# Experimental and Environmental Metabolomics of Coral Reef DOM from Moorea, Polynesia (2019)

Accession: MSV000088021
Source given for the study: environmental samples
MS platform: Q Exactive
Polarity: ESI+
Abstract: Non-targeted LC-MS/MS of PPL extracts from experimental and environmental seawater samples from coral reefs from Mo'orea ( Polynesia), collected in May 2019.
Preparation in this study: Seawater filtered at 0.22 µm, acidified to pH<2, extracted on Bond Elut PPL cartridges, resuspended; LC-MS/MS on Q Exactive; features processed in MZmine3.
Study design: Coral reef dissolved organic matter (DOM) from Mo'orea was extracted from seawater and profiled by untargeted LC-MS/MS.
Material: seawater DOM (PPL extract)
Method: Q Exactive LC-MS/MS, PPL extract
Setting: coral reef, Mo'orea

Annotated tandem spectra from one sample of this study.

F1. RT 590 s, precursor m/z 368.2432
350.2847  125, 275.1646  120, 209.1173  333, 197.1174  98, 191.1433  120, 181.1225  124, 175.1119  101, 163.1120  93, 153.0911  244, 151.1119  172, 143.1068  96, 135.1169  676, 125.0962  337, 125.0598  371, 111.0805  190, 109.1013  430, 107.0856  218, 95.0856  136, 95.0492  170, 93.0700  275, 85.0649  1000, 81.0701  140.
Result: Likely formula C20H30O5 ([M+NH4]+, ion C20H34NO5+). Estimated probability 0.93.
Annotated peaks: 275.1646: C17H23O3+; 209.1173: C12H17O3+; 197.1174: C11H17O3+; 191.1433: C13H19O+; 181.1225: C11H17O2+; 175.1119: C12H15O+; 163.1120: C11H15O+; 153.0911: C9H13O2+; 151.1119: C10H15O+; 143.1068: C8H15O2+; 135.1169: C10H15+; 125.0962: C8H13O+; 125.0598: C7H9O2+; 111.0805: C7H11O+; 109.1013: C8H13+; 107.0856: C8H11+; 95.0856: C7H11+; 95.0492: C6H7O+; 93.0700: C7H9+; 85.0649: C5H9O+; 81.0701: C6H9+

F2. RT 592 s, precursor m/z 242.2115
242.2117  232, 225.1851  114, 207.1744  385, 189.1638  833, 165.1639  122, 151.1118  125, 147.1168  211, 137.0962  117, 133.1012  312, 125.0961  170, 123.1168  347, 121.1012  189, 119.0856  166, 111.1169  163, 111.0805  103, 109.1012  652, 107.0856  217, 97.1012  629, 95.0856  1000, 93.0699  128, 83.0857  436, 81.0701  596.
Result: Composition C14H28NO2+; not identified further. Estimated probability 1.00.
Annotated peaks: 242.2117: C14H28NO2+ (precursor); 225.1851: C14H25O2+; 207.1744: C14H23O+; 189.1638: C14H21+; 165.1639: C12H21+; 147.1168: C11H15+; 133.1012: C10H13+; 125.0961: C8H13O+; 123.1168: C9H15+; 121.1012: C9H13+; 119.0856: C9H11+; 111.1169: C8H15+; 111.0805: C7H11O+; 109.1012: C8H13+; 107.0856: C8H11+; 97.1012: C7H13+; 95.0856: C7H11+; 93.0699: C7H9+; 83.0857: C6H11+; 81.0701: C6H9+

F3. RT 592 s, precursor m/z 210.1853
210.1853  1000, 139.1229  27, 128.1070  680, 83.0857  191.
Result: Likely formula C13H23NO ([M+H]+, ion C13H24NO+). Estimated probability 0.91.
Annotated peaks: 210.1853: C13H24NO+ (precursor); 128.1070: C7H14NO+; 83.0857: C6H11+

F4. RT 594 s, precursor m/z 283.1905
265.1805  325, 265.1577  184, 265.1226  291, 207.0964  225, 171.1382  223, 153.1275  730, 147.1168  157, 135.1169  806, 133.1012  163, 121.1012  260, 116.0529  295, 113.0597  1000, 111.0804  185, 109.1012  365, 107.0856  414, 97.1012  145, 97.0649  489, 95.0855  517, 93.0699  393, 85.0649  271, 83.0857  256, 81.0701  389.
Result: Composition C16H27O4+; not identified further. Estimated probability 1.00.
Annotated peaks: 265.1805: C16H25O3+; 171.1382: C10H19O2+; 153.1275: C10H17O+; 147.1168: C11H15+; 135.1169: C10H15+; 133.1012: C10H13+; 121.1012: C9H13+; 113.0597: C6H9O2+; 111.0804: C7H11O+; 109.1012: C8H13+; 107.0856: C8H11+; 97.1012: C7H13+; 97.0649: C6H9O+; 95.0855: C7H11+; 93.0699: C7H9+; 85.0649: C5H9O+; 83.0857: C6H11+; 81.0701: C6H9+

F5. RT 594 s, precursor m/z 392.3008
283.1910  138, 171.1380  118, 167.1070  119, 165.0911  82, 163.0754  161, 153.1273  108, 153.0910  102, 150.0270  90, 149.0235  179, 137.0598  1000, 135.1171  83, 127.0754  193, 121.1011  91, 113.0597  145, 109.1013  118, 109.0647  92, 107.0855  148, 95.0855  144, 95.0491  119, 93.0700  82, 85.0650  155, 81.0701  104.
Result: Best ion formula, uncertain: C20H42NO6+. Estimated probability 0.75.
Annotated peaks: 171.1380: C10H19O2+; 167.1070: C10H15O2+; 165.0911: C10H13O2+; 163.0754: C10H11O2+; 153.1273: C10H17O+; 153.0910: C9H13O2+; 137.0598: C8H9O2+; 135.1171: C10H15+; 127.0754: C7H11O2+; 121.1011: C9H13+; 113.0597: C6H9O2+; 109.1013: C8H13+; 109.0647: C7H9O+; 107.0855: C8H11+; 95.0855: C7H11+; 95.0491: C6H7O+; 93.0700: C7H9+; 85.0650: C5H9O+; 81.0701: C6H9+

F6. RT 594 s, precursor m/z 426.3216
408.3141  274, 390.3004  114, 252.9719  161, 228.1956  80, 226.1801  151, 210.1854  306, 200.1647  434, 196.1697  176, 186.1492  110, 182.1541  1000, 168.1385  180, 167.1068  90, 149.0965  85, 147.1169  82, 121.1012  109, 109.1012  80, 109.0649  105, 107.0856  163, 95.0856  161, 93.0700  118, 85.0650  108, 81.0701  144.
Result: Composition C24H44NO5+; not identified further. Estimated probability 0.99.
Annotated peaks: 390.3004: C24H40NO3+; 228.1956: C13H26NO2+; 226.1801: C13H24NO2+; 210.1854: C13H24NO+; 200.1647: C11H22NO2+; 196.1697: C12H22NO+; 186.1492: C10H20NO2+; 182.1541: C11H20NO+; 168.1385: C10H18NO+; 167.1068: C10H15O2+; 149.0965: C10H13O+; 147.1169: C11H15+; 121.1012: C9H13+; 109.1012: C8H13+; 109.0649: C7H9O+; 107.0856: C8H11+; 95.0856: C7H11+; 93.0700: C7H9+; 85.0650: C5H9O+; 81.0701: C6H9+

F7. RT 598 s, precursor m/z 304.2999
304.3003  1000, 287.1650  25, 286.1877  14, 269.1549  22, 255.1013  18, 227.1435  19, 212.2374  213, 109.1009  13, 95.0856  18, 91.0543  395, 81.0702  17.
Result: Benzododecinium, CCCCCCCCCCCC[N+](C)(C)Cc1ccccc1 or a close isomer (C21H38N, [M]+). Likely class: Benzene and substituted derivatives. Estimated probability 0.93.
Annotated peaks: 304.3003: C21H38N+ (precursor); 212.2374: C14H30N+; 95.0856: C7H11+; 91.0543: C7H7+; 81.0702: C6H9+
Structure candidates for C21H38N [M]+, most likely first: Benzododecinium, CCCCCCCCCCCC[N+](C)(C)Cc1ccccc1 0.93; none of these 0.07

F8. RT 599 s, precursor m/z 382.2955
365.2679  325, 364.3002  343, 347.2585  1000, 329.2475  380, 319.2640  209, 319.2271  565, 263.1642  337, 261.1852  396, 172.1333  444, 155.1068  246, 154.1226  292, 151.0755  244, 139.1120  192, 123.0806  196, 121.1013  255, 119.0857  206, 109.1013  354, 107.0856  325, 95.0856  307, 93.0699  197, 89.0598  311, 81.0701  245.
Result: Unknown.
